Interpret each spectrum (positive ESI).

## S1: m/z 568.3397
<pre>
86.097  1 <C5H12N+>
104.108  8 <C5H14NO+>
124.999  2 <C2H6O4P+>
166.063  1
184.073  34 <C5H15NO4P+>
258.110  1
385.273  1
509.255  2
550.330  20 <C30H49NO6P+ (H2O lost)>
566.536  1
568.339  100 <C30H51NO7P+ (precursor)>
</pre>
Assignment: [M+H]+ of LPC 22:6, C30H50NO7P (rule-based lipid annotation). Retention 1.2 min.

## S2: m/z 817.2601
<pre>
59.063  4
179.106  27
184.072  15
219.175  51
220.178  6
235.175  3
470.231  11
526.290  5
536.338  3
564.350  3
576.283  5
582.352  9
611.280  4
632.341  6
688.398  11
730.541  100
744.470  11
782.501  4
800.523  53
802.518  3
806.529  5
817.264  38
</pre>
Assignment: No annotation. Retention 5.6 min.

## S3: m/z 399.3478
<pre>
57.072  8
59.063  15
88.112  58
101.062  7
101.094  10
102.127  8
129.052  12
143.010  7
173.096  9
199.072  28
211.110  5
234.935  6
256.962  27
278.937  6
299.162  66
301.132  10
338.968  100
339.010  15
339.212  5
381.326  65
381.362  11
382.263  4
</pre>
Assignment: Not annotated. Retention 3.9 min.

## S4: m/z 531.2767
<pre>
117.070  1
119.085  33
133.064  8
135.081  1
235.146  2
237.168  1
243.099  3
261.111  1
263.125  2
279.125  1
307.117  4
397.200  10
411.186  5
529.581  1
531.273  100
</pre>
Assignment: No confident match or formula. Retention 3.5 min.

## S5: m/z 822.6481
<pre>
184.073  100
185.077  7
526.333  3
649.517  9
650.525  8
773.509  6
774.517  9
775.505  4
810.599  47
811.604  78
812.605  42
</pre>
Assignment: Unknown. Retention 6.8 min.

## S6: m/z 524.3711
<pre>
60.084  2
86.098  6
104.108  17 <C5H14NO+>
125.000  10 <C2H6O4P+>
166.064  5 <C5H13NO3P+>
184.073  55 <C5H15NO4P+>
258.111  8
341.307  16 <C21H41O3+>
447.289  8 <C23H44O6P+ (C3H11NO lost)>
506.362  86 <C26H53NO6P+ (H2O lost)>
522.708  8
524.372  100 <C26H55NO7P+ (precursor)>
</pre>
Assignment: Level 3: LPC 18:0 | C26H54NO7P | [M+H]+. Retention 2.3 min.

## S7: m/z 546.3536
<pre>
86.098  2
104.108  6 <C5H14NO+>
146.982  16 <C2H5NaO4P+>
341.307  23 <C21H41O3+>
487.281  89 <C23H45NaO7P+ (C3H9N lost)>
544.619  2
546.354  100 <C26H54NNaO7P+ (precursor)>
</pre>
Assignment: C26H54NO7P, seen as [M+Na]+: LPC 18:0. Branching and the place of the chain on the backbone are not determined. Class: lysophosphatidylcholine. Retention 2.2 min.

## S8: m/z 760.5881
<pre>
86.098  1 <C5H12N+>
125.000  3 <C2H6O4P+>
166.063  1
184.073  27 <C5H15NO4P+>
184.858  2
184.962  1
185.067  2
185.169  1
478.331  1
496.341  2 <C24H51NO7P+>
504.345  1
577.520  1
758.163  5
760.584  100 <C42H83NO8P+ (precursor)>
</pre>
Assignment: [M+H]+ of PC 34:1, C42H82NO8P (rule-based lipid annotation). Retention 6.7 min.

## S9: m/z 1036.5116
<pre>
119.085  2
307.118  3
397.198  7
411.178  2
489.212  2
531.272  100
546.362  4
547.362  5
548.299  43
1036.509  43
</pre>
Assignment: Unassigned. Retention 2.2 min.

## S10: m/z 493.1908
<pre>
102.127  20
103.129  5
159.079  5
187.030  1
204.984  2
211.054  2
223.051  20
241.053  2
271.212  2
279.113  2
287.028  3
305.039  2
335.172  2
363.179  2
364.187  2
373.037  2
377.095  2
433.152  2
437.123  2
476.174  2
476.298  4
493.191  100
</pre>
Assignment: No annotation. Retention 4.6 min.

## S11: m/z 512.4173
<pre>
88.111  1
89.060  5 <C4H9O2+>
133.086  8 <C6H13O3+>
177.108  4
184.068  1
191.104  1
221.133  2
234.150  1
239.150  2 <C10H23O6+>
265.166  1
283.179  2
327.202  32 <C14H31O8+>
333.210  2
451.256  1
495.392  12 <C26H55O8+ (NH3 lost)>
512.415  100 <C26H58NO8+ (precursor)>
</pre>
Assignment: Ion C26H58NO8+, likely [M+NH4]+ of C26H54O8; structure open. Class: Organooxygen compounds. Confidence 0.97. Retention 2.9 min.
Ranked candidates for C26H54O8 [M+NH4]+: Dodecylheptaglycol, CCCCCCCCCCCCOCCOCCOCCOCCOCCOCCOCCO 0.14; CCCCCCCCCCC(C)OCCOCCOCCOCCOCCOCCOCCO (in silico) 0.07; CCCCCCCC(CCCC)OCCOCCOCCOCCOCCOCCOCCO 0.06; not listed 0.73

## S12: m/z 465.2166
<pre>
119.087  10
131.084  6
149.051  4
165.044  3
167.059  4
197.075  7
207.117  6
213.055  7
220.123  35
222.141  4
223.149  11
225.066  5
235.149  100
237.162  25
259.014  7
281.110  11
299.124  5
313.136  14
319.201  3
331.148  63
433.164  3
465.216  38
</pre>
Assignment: Unassigned. Retention 1.8 min.

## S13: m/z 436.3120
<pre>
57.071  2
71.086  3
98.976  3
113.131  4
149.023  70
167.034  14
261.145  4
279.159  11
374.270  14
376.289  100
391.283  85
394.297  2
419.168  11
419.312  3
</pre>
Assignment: No annotation. Retention 4.5 min.

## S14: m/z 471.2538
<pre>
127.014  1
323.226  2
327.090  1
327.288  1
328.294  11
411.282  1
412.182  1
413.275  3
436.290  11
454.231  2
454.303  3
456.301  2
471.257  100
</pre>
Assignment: Unknown. Retention 3.2 min.

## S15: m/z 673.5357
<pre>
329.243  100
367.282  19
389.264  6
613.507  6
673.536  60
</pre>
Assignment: No annotation. Retention 3.1 min.

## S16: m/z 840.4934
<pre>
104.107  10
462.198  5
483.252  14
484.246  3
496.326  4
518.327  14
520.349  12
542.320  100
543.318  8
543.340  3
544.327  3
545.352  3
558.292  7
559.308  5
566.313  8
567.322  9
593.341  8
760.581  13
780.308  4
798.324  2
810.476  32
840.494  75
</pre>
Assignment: Unassigned. Retention 1.4 min.

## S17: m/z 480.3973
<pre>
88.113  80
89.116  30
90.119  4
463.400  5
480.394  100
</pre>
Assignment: No annotation. Retention 3.6 min.

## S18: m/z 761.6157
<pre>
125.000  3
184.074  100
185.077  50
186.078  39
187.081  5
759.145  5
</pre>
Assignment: No annotation. Retention 6.3 min.

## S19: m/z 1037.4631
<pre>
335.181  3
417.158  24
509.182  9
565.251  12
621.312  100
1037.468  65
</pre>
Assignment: No confident match or formula. Retention 4.7 min.

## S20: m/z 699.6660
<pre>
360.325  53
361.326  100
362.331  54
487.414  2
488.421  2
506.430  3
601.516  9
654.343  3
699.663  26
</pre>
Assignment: Unassigned. Retention 4.5 min.

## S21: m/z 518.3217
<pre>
104.107  9 <C5H14NO+>
146.981  6 <C2H5NaO4P+>
313.275  10 <C19H37O3+>
459.250  82 <C21H41NaO7P+ (C3H9N lost)>
518.322  100 <C24H50NNaO7P+ (precursor)>
</pre>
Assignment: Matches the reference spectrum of LPC 16:0: C24H50NO7P, ion [M+Na]+. Class: lysophosphatidylcholine. Retention 1.5 min.

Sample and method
Source: Rattus norvegicus
Run details: method: RP LC-QTOF; time: 14 week of age; material: plasma; strain: high capacity runner (HCR); sex: Male; treatment: untrained control
Study: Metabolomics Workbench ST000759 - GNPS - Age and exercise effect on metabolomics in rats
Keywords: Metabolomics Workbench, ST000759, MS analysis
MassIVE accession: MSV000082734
